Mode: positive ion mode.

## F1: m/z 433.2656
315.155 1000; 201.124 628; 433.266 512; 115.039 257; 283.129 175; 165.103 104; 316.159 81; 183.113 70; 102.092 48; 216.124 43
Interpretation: Ion C19H37N4O7+, likely [M+H]+ of C19H36N4O7; structure open. Likely class: Fatty Acyls. Confidence 0.99. Observed at 125 s.
Ranked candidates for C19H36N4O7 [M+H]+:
COC(=O)CCC(=O)N(O)CCCCCNC(=O)CCC(=O)N(O)CCCCCN 0.30
not listed 0.70
Peak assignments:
433.266: C19H37N4O7+ (precursor)
315.155: C14H23N2O6+ loss of C5H14N2O
216.124: C10H18NO4+
183.113: C9H15N2O2+
165.103: C9H13N2O+
115.039: C5H7O3+
102.092: C5H12NO+

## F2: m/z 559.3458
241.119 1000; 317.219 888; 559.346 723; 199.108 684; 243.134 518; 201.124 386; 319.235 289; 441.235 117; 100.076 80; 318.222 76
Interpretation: C25H46N6O8, [M+H]+: CC(=O)N(O)CCCCCNC(=O)CCC(=O)N(O)CCCCCNC(=O)CCC(=O)NCCCCNC=O or an isomer (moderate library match). Observed at 125 s.
Peak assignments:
559.346: C25H47N6O8+ (precursor)
441.235: C20H33N4O7+ loss of C5H14N2O
319.235: C14H31N4O4+
317.219: C14H29N4O4+

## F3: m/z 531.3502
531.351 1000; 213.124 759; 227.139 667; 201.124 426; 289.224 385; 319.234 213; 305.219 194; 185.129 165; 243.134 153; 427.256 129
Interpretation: Ion C24H47N6O7+, likely [M+H]+ of C24H46N6O7; structure open. Likely class: Fatty Acyls. Confidence 0.96. Observed at 126 s.
Ranked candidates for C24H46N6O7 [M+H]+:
CC(=O)NCCCCCNC(=O)CCC(=O)N(O)CCCCCNC(=O)CCC(=O)N(O)CCCCN (in silico) 0.07
CC(=O)N(O)CCCCCNC(=O)CCC(=O)N(O)CCCCCNC(=O)CCC(=O)NCCCCN (in silico) 0.05
not listed 0.88
Peak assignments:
531.351: C24H47N6O7+ (precursor)
427.256: C20H35N4O6+ loss of C4H12N2O
319.234: C14H31N4O4+
305.219: C13H29N4O4+
289.224: C13H29N4O3+
227.139: C11H19N2O3+
213.124: C10H17N2O3+
185.129: C9H17N2O2+

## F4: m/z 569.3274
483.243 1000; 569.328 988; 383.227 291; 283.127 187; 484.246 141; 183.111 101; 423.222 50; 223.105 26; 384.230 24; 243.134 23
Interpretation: Ion C24H46N6NaO8+, likely [M+Na]+ of C24H46N6O8; structure open. Likely class: Fatty Acyls. Confidence 0.99. Observed at 131 s.
Ranked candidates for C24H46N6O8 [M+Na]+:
CC(=O)N(O)CCCCCNC(=O)CCC(=O)N(O)CCCCCNC(=O)CCC(=O)N(O)CCCCN 0.49
CC(=O)N(O)CCCCN=C(O)CCC(=O)N(O)CCCCCN=C(O)CCC(=O)N(O)CCCCCN 0.06
not listed 0.45
Peak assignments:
569.328: C24H46N6NaO8+ (precursor)
483.243: C20H36N4NaO8+ loss of C4H10N2
423.222: C18H32N4NaO6+ loss of C6H14N2O2
183.111: C7H16N2NaO2+

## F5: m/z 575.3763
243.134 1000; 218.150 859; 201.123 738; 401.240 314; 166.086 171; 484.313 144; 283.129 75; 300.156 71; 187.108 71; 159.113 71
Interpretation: Ion C26H51N6O8+, likely [M+H]+ of C26H50N6O8; structure open. Likely class: Fatty Acyls. Confidence 0.98. Observed at 131 s.
Ranked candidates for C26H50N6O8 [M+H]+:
CC(=O)N(O)CCCCCNC(=O)CCC(=O)N(O)CCCCCCNC(=O)CCC(=O)N(O)CCCCCN 0.19
CC(=O)N(O)CCCCCNC(=O)CCC(=O)N(O)CCC(C)CCNC(=O)CCC(=O)N(O)CCCCCN 0.06
not listed 0.75
Peak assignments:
484.313: C23H42N5O6+ loss of C3H9NO2
401.240: C18H33N4O6+ loss of C8H18N2O2
300.156: C13H22N3O5+
218.150: C9H20N3O3+
187.108: C8H15N2O3+
166.086: C9H12NO2+
159.113: C7H15N2O2+

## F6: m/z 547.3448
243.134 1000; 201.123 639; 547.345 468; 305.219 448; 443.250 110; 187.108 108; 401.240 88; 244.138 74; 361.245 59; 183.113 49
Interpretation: The ion is C24H47N6O8+. Likely class: Fatty Acyls. Confidence 1.00. Observed at 134 s.
Peak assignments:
547.345: C24H47N6O8+ (precursor)
443.250: C20H35N4O7+ loss of C4H12N2O
401.240: C18H33N4O6+ loss of C6H14N2O2
361.245: C16H33N4O5+ loss of C8H14N2O3
305.219: C13H29N4O4+
187.108: C8H15N2O3+
183.113: C9H15N2O2+

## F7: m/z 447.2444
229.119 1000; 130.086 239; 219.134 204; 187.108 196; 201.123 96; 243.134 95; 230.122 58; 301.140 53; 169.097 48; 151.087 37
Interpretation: Ion C19H35N4O8+, likely [M+H]+ of C19H34N4O8; structure open. Likely class: Fatty Acyls. Confidence 0.98. Observed at 134 s.
Peak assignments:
301.140: C13H21N2O6+ loss of C6H14N2O2
243.134: C11H19N2O4+
229.119: C10H17N2O4+
219.134: C9H19N2O4+
187.108: C8H15N2O3+
169.097: C8H13N2O2+
130.086: C6H12NO2+

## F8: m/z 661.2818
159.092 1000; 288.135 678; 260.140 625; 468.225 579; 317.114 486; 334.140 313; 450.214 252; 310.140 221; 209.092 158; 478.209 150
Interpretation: Ion C30H41N6O11+, likely [M+H]+ of C30H40N6O11; structure open. Likely class: Polypeptides. Confidence 0.99. Observed at 137 s.
Peak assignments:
334.140: C16H20N3O5+
310.140: C14H20N3O5+
288.135: C15H18N3O3+
260.140: C14H18N3O2+
209.092: C10H13N2O3+
159.092: C10H11N2+

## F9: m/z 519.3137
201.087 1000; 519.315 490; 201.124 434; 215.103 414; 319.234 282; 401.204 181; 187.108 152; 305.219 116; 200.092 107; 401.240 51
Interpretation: Ion C22H43N6O8+, likely [M+H]+ of C22H42N6O8; structure open. Likely class: Fatty Acyls. Confidence 0.97. Observed at 140 s.
Peak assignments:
519.315: C22H43N6O8+ (precursor)
401.240: C18H33N4O6+ loss of C4H10N2O2
401.204: C17H29N4O7+ loss of C5H14N2O
319.234: C14H31N4O4+
305.219: C13H29N4O4+
201.087: C8H13N2O4+
200.092: C9H14NO4+
187.108: C8H15N2O3+

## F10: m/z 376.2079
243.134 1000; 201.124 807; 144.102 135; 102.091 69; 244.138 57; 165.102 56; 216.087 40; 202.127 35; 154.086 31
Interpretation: Ion C16H30N3O7+, likely [M+H]+ of C16H29N3O7; structure open. Confidence 0.95. Observed at 141 s.
Ranked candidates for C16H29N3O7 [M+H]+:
CC(=O)N(O)CCCCCNC(=O)CCC(=O)N(O)CCCCC(=O)O (in silico) 0.22
not listed 0.78
Peak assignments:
243.134: C11H19N2O4+ loss of C5H11NO3
165.102: C9H13N2O+
144.102: C7H14NO2+
102.091: C5H12NO+

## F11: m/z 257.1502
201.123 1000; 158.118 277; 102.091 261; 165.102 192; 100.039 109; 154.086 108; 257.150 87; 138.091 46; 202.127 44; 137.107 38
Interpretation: Ion C12H21N2O4+, likely [M+H]+ of C12H20N2O4; structure open. Confidence 0.96. Observed at 150 s.
Ranked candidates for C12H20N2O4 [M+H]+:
CCC(=O)N(O)CCCCCN1C(=O)CCC1=O (in silico) 0.10
not listed 0.90
Peak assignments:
257.150: C12H21N2O4+ (precursor)
165.102: C9H13N2O+ loss of C3H8O3
158.118: C8H16NO2+ loss of C4H5NO2
154.086: C8H12NO2+ loss of C4H9NO2
138.091: C8H12NO+ loss of C4H9NO3
102.091: C5H12NO+ loss of C7H9NO3
100.039: C4H6NO2+ loss of C8H15NO2

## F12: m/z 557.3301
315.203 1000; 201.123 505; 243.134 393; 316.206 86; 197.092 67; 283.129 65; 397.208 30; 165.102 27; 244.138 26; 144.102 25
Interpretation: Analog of deferoxamine (CC(=O)N(O)CCCCCNC(=O)CCC(=O)N(O)CCCCCNC(=O)CCC(=O)N(O)CCCCCN); mass difference -4.0313, -H4. That gives C25H44N6O8 ([M+H]+). The scaffold is a hypothesis. Observed at 153 s.
Peak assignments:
397.208: C18H29N4O6+ loss of C7H16N2O2
315.203: C14H27N4O4+
197.092: C9H13N2O3+
165.102: C9H13N2O+
144.102: C7H14NO2+

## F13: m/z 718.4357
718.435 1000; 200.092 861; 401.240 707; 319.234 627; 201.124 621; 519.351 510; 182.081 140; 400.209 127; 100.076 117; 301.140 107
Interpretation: Ion C32H60N7O11+, likely [M+H]+ of C32H59N7O11; structure open. Confidence 0.94. Observed at 153 s.
Peak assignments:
718.435: C32H60N7O11+ (precursor)
400.209: C18H30N3O7+
319.234: C14H31N4O4+
200.092: C9H14NO4+
182.081: C9H12NO3+
100.076: C5H10NO+

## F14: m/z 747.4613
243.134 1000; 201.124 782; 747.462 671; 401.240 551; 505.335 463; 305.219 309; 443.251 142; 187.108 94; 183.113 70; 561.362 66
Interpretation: Ion C33H63N8O11+, likely [M+H]+ of C33H62N8O11; structure open. Confidence 0.97. Observed at 156 s.
Ranked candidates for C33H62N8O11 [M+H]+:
CC(=O)NCCCCCN(O)C(=O)NCCCCCN(O)C(=O)CCC(=O)NCCCCCN(O)C(=O)CCC(=O)NCCCCCN(O)C(C)=O 0.10
CC(=O)N(O)CCCCCNC(=O)CCC(=O)N(O)CCCCCNC(=O)CCC(=O)N(O)CCCCCNC(=O)CCC(=O)N(O)CCCCN (in silico) 0.08
not listed 0.82
Peak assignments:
747.462: C33H63N8O11+ (precursor)
187.108: C8H15N2O3+
183.113: C9H15N2O2+

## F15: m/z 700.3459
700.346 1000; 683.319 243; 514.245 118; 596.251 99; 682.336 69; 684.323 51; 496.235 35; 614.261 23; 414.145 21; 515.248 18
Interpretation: C35H45F3N7O5+ fits the precursor and fragments; [M+H]+ of C35H44F3N7O5. Structure not assigned. Observed at 157 s.
Peak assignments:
700.346: C35H45F3N7O5+ (precursor)
683.319: C35H42F3N6O5+ loss of NH3
682.336: C35H43F3N7O4+ loss of H2O

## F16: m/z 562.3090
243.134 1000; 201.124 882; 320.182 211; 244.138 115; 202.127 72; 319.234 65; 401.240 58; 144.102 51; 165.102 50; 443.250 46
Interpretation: Ion C24H44N5O10+, likely [M+H]+ of C24H43N5O10; structure open. Confidence 0.91. Observed at 162 s.
Ranked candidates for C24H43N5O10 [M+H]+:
CC(=O)N(O)CCCCCNC(=O)CCC(=O)N(O)CCCCCNC(=O)CCC(=O)N(O)CCCC(=O)O (in silico) 0.21
not listed 0.79
Peak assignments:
443.250: C20H35N4O7+ loss of C4H9NO3
320.182: C13H26N3O6+
319.234: C14H31N4O4+
243.134: C11H19N2O4+
165.102: C9H13N2O+
144.102: C7H14NO2+

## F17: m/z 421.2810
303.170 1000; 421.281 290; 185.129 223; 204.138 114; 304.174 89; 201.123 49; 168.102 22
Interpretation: Ion C22H37N4O4+, likely [M+H]+ of C22H36N4O4; structure open. Likely class: Benzene and substituted derivatives. Confidence 0.97. Observed at 162 s.
Ranked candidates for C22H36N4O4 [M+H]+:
NCCCCCN(O)C(=O)CCC(=O)NCCCCCNC(=O)Cc1ccccc1 (in silico) 0.20
not listed 0.80
Peak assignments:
421.281: C22H37N4O4+ (precursor)
303.170: C17H23N2O3+ loss of C5H14N2O
204.138: C13H18NO+
185.129: C9H17N2O2+

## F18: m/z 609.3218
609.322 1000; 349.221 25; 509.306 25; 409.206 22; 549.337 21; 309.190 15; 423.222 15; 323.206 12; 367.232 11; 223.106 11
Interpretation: [M+Na]+ of C26H46N6O9: desmethylenylnocardamine, O=C1CCC(=O)N(O)CCCCCNC(=O)CCC(=O)N(O)CCCCNC(=O)CCC(=O)N(O)CCCCCN1. Likely class: Macrolactams. Confidence 0.97. Observed at 164 s.
Ranked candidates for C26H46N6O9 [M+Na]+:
desmethylenylnocardamine, O=C1CCC(=O)N(O)CCCCCNC(=O)CCC(=O)N(O)CCCCNC(=O)CCC(=O)N(O)CCCCCN1 0.97
not listed 0.03
Peak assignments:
609.322: C26H46N6NaO9+ (precursor)
223.106: C9H16N2NaO3+

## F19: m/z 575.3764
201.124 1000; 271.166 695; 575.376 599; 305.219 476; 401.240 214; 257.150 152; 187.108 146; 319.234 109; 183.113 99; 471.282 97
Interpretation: Ion C26H51N6O8+, likely [M+H]+ of C26H50N6O8; structure open. Likely class: Fatty Acyls. Confidence 1.00. Observed at 166 s.
Peak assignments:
575.376: C26H51N6O8+ (precursor)
471.282: C22H39N4O7+ loss of C4H12N2O
401.240: C18H33N4O6+ loss of C8H18N2O2
319.234: C14H31N4O4+
305.219: C13H29N4O4+
187.108: C8H15N2O3+
183.113: C9H15N2O2+

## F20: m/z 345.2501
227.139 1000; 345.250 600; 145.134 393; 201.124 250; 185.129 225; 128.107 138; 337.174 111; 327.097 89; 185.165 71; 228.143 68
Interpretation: Ion C16H33N4O4+, likely [M+H]+ of C16H32N4O4; structure open. Confidence 0.92. Observed at 166 s.
Ranked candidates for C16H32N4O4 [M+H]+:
CC(=O)NCCCCCNC(=O)CCC(=O)N(O)CCCCCN (in silico) 0.19
not listed 0.81
Peak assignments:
345.250: C16H33N4O4+ (precursor)
227.139: C11H19N2O3+ loss of C5H14N2O
185.165: C10H21N2O+ loss of C6H12N2O3
185.129: C9H17N2O2+ loss of C7H16N2O2
145.134: C7H17N2O+
128.107: C7H14NO+

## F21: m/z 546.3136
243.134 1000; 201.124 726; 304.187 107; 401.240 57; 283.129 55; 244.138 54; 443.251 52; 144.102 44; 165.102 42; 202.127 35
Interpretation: Ion C24H44N5O9+, likely [M+H]+ of C24H43N5O9; structure open. Likely class: Fatty Acyls. Confidence 0.95. Observed at 167 s.
Ranked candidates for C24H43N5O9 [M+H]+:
CC(=O)N(O)CCCCCNC(=O)CCC(=O)N(O)CCCCCNC(=O)CCC(=O)N(O)CCCC=O (in silico) 0.16
CC(=O)N(O)CCCCCNC(=O)CCC(=O)N(O)CCCCCNC(=O)CCC(=O)NCCCC(=O)O (in silico) 0.04
not listed 0.80
Peak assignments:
443.251: C20H35N4O7+ loss of C4H9NO2
401.240: C18H33N4O6+ loss of C6H11NO3
304.187: C13H26N3O5+
283.129: C13H19N2O5+
243.134: C11H19N2O4+
165.102: C9H13N2O+
144.102: C7H14NO2+

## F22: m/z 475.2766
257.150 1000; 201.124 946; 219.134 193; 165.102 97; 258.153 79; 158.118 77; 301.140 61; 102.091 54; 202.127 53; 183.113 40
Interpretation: Ion C21H39N4O8+, likely [M+H]+ of C21H38N4O8; structure open. Likely class: Fatty Acyls. Confidence 0.94. Observed at 167 s.
Ranked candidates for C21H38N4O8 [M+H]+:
CCC(=O)N(O)CCCCCNC(=O)CCC(=O)N(O)CCCCCNC(=O)CCC(=O)O (in silico) 0.13
CCC(=O)NCCCCCN(O)C(=O)CCC(=O)NCCCCCN(O)C(=O)CCC(=O)O (in silico) 0.03
not listed 0.84
Peak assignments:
301.140: C13H21N2O6+ loss of C8H18N2O2
257.150: C12H21N2O4+
219.134: C9H19N2O4+
183.113: C9H15N2O2+
165.102: C9H13N2O+
158.118: C8H16NO2+
102.091: C5H12NO+

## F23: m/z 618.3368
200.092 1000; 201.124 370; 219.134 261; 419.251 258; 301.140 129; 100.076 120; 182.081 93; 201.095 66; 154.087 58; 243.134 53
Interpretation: Ion C27H48N5O11+, likely [M+H]+ of C27H47N5O11; structure open. Likely class: Fatty Acyls. Confidence 0.97. Observed at 168 s.
Peak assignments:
419.251: C18H35N4O7+ loss of C9H13NO4
301.140: C13H21N2O6+
243.134: C11H19N2O4+
219.134: C9H19N2O4+
200.092: C9H14NO4+
182.081: C9H12NO3+
154.087: C8H12NO2+
100.076: C5H10NO+

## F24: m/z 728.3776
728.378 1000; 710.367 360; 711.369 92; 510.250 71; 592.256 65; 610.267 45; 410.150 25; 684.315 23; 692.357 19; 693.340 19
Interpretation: Level 4: C37H48F3N7O5 | [M+H]+. Observed at 170 s.
Peak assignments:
728.378: C37H49F3N7O5+ (precursor)
710.367: C37H47F3N7O4+ loss of H2O
693.340: C37H44F3N6O4+ loss of H2O + NH3
692.357: C37H45F3N7O3+ loss of 2 H2O
684.315: C34H41F3N7O5+ loss of C3H8
592.256: C34H35F3N2O4+•

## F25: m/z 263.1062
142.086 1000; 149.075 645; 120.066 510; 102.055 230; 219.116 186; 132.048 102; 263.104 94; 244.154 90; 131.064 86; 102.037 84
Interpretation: The ion is C10H19N2O4S+. Confidence 0.93. Observed at 172 s.
Peak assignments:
263.104: C10H19N2O4S+ (precursor)
219.116: C9H19N2O2S+ loss of CO2
149.075: C5H13N2OS+ loss of C5H6O3
142.086: C7H12NO2+ loss of C3H7NO2S
132.048: C5H10NOS+ loss of C5H9NO3
131.064: C5H11N2S+ loss of C5H8O4
120.066: C4H10NO3+ loss of C6H9NOS
102.055: C4H8NO2+ loss of C6H11NO2S
102.037: C4H8NS+ loss of C6H11NO4

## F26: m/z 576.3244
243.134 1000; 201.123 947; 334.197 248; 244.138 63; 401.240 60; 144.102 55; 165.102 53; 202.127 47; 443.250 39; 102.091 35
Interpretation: Neutral formula C25H45N5O10 ([M+H]+); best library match MFO-1, SMILES CC(=O)N(O)CCCCCNC(=O)CCC(=O)N(O)CCCCCNC(=O)CCC(=O)N(O)CCCCC(=O)O. Compound class: Fatty Acyls. Observed at 172 s.
Peak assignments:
443.250: C20H35N4O7+ loss of C5H11NO3
334.197: C14H28N3O6+ from *N(O)CCCCCNC(=O)CCC(=O)N(O)CCCCC(=O)O
243.134: C11H19N2O4+ from *C(=O)CCC(=O)NCCCCCN(O)C(C)=O
165.102: C9H13N2O+
144.102: C7H14NO2+ from *CCCCCN(O)C(C)=O
102.091: C5H12NO+

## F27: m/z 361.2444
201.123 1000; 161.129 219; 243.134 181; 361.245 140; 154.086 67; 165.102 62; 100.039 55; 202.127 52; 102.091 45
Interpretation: The ion is C16H33N4O5+. Likely class: Fatty Acyls. Possibly formed in the source. Confidence 0.97. Observed at 172 s.
Peak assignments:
361.245: C16H33N4O5+ (precursor)
243.134: C11H19N2O4+ loss of C5H14N2O
165.102: C9H13N2O+ loss of C7H20N2O4
161.129: C7H17N2O2+
154.086: C8H12NO2+
102.091: C5H12NO+
100.039: C4H6NO2+

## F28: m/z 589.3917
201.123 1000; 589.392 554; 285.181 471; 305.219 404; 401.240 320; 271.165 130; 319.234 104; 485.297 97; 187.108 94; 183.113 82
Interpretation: Ion C27H53N6O8+, likely [M+H]+ of C27H52N6O8; structure open. Likely class: Fatty Acyls. Confidence 1.00. Observed at 177 s.
Peak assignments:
589.392: C27H53N6O8+ (precursor)
485.297: C23H41N4O7+ loss of C4H12N2O
401.240: C18H33N4O6+ loss of C9H20N2O2
319.234: C14H31N4O4+
305.219: C13H29N4O4+
187.108: C8H15N2O3+
183.113: C9H15N2O2+

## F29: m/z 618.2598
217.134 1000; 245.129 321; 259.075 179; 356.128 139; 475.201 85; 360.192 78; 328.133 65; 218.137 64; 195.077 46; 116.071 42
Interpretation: Ion C29H40N5O8S+, likely [M+H]+ of C29H39N5O8S; structure open. Likely class: Polypeptides. Confidence 0.99. Observed at 178 s.
Ranked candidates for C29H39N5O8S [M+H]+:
CS(=O)CCC(NC(=O)C1CCC(=O)N1)C(=O)N1CCCC1C(=O)NC(Cc1ccccc1)C(=O)N1CCCC1C(=O)O (in silico) 0.14
not listed 0.86
Peak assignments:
475.201: C23H31N4O5S+ loss of C6H9NO3
356.128: C15H22N3O5S+
245.129: C14H17N2O2+
217.134: C13H17N2O+
195.077: C9H11N2O3+
116.071: C5H10NO2+

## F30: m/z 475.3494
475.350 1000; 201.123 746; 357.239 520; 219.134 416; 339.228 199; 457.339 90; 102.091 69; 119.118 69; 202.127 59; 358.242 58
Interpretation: Ion C23H47N4O6+, likely [M+H]+ of C23H46N4O6; structure open. Likely class: Fatty Acyls. Confidence 0.97. Observed at 179 s.
Peak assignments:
475.350: C23H47N4O6+ (precursor)
457.339: C23H45N4O5+ loss of H2O
357.239: C18H33N2O5+ loss of C5H14N2O
219.134: C9H19N2O4+
119.118: C5H15N2O+
102.091: C5H12NO+

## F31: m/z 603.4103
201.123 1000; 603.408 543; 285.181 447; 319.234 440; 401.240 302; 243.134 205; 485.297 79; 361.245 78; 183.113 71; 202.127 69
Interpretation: Level 3: related to the [M+H]+ ion of deferoxamine, CC(=O)N(O)CCCCCNC(=O)CCC(=O)N(O)CCCCCNC(=O)CCC(=O)N(O)CCCCCN, with +C3H6 (+42.0470 Da). So [M+H]+ of C28H54N6O8. The formula is firmer than the structure. Observed at 183 s.
Peak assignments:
603.408: C28H55N6O8+ (precursor)
485.297: C23H41N4O7+ loss of C5H14N2O
401.240: C18H33N4O6+
361.245: C16H33N4O5+
319.234: C14H31N4O4+
183.113: C9H15N2O2+

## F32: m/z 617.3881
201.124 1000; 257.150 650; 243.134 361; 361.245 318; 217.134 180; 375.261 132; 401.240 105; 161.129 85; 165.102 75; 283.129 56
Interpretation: Ion C28H53N6O9+, likely [M+H]+ of C28H52N6O9; structure open. Likely class: Fatty Acyls. Confidence 0.99. Observed at 186 s.
Peak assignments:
401.240: C18H33N4O6+
375.261: C17H35N4O5+
361.245: C16H33N4O5+
217.134: C13H17N2O+
165.102: C9H13N2O+
161.129: C7H17N2O2+

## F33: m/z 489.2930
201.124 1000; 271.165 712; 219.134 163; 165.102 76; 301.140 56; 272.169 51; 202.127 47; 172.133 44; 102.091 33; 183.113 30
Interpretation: Ion C22H41N4O8+, likely [M+H]+ of C22H40N4O8; structure open. Likely class: Fatty Acyls. Confidence 0.99. Observed at 187 s.
Ranked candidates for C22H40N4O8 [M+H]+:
CCCC(=O)N(O)CCCCCNC(=O)CCC(=O)N(O)CCCCCNC(=O)CCC(=O)O (in silico) 0.12
not listed 0.88
Peak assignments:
301.140: C13H21N2O6+ loss of C9H20N2O2
271.165: C13H23N2O4+
219.134: C9H19N2O4+
172.133: C9H18NO2+
165.102: C9H13N2O+

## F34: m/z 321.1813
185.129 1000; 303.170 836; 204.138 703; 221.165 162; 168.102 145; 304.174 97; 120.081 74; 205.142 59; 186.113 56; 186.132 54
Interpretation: Ion formula probably C17H25N2O4+. Confidence 0.51. Observed at 189 s.
Peak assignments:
303.170: C17H23N2O3+ loss of H2O
221.165: C13H21N2O+ loss of C4H4O3
204.138: C13H18NO+ loss of C4H7NO3
186.113: C9H16NO3+ loss of C8H9NO
185.129: C9H17N2O2+ loss of C8H8O2
168.102: C9H14NO2+ loss of C8H11NO2
120.081: C8H10N+

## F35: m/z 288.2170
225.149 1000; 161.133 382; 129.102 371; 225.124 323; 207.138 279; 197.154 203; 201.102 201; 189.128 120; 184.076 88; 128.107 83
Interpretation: Ion C15H30NO4+, likely [M+NH4]+ of C15H26O4; structure open. Confidence 0.99. Observed at 191 s.
Peak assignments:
225.149: C13H21O3+ loss of C2H9NO
207.138: C13H19O2+ loss of C2H11NO2
197.154: C12H21O2+ loss of C3H9NO2
189.128: C13H17O+ loss of C2H13NO3
161.133: C12H17+ loss of C3H13NO4

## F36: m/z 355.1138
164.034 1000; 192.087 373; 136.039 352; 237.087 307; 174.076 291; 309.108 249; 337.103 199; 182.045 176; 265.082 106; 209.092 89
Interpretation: Ion C15H19N2O8+, likely [M+H]+ of C15H18N2O8; structure open. Confidence 0.99. Observed at 192 s.
Peak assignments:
337.103: C15H17N2O7+ loss of H2O
309.108: C14H17N2O6+ loss of CH2O2
265.082: C12H13N2O5+ loss of C3H6O3
237.087: C11H13N2O4+ loss of C4H6O4
209.092: C10H13N2O3+ loss of C5H6O5
192.087: C7H14NO5+ loss of C8H5NO3
182.045: C8H8NO4+ loss of C7H11NO4
174.076: C7H12NO4+ loss of C8H7NO4
164.034: C8H6NO3+ loss of C7H13NO5
136.039: C7H6NO2+

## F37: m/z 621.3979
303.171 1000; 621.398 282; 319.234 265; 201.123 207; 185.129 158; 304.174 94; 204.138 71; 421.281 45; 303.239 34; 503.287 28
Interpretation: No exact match. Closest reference: legonoxamine A, NCCCCCN(O)C(=O)CCC(=O)NCCCCCN(O)C(=O)CCC(=O)NCCCCCN(O)C(=O)Cc1ccccc1 ([M+H]+ 637.3919), shifted by -15.9949 (-O). That gives C31H52N6O7 ([M+H]+). The link is tentative. Observed at 193 s.
Peak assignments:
621.398: C31H53N6O7+ (precursor)
503.287: C26H39N4O6+ loss of C5H14N2O
421.281: C22H37N4O4+
319.234: C14H31N4O4+
303.239: C14H31N4O3+
303.171: C17H23N2O3+

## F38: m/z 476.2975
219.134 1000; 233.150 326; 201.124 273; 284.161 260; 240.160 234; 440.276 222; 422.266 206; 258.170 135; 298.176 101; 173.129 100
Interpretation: Ion C22H42N3O8+, likely [M+H]+ of C22H41N3O8; structure open. Confidence 0.97. Observed at 198 s.
Peak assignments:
440.276: C22H38N3O6+ loss of 2 H2O
422.266: C22H36N3O5+ loss of 3 H2O
298.176: C14H24N3O4+ loss of C8H18O4
284.161: C13H22N3O4+ loss of C9H20O4
258.170: C13H24NO4+
240.160: C13H22NO3+
233.150: C10H21N2O4+
219.134: C9H19N2O4+
173.129: C8H17N2O2+

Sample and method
Sample origin: Streptomyces sp.
Instrument: Q Exactive
Run details: extract: methanol; material: culture extract; medium: ISP-2 agar; method: C18 reversed phase, positive mode DDA, Q Exactive; time: 14 days
Study: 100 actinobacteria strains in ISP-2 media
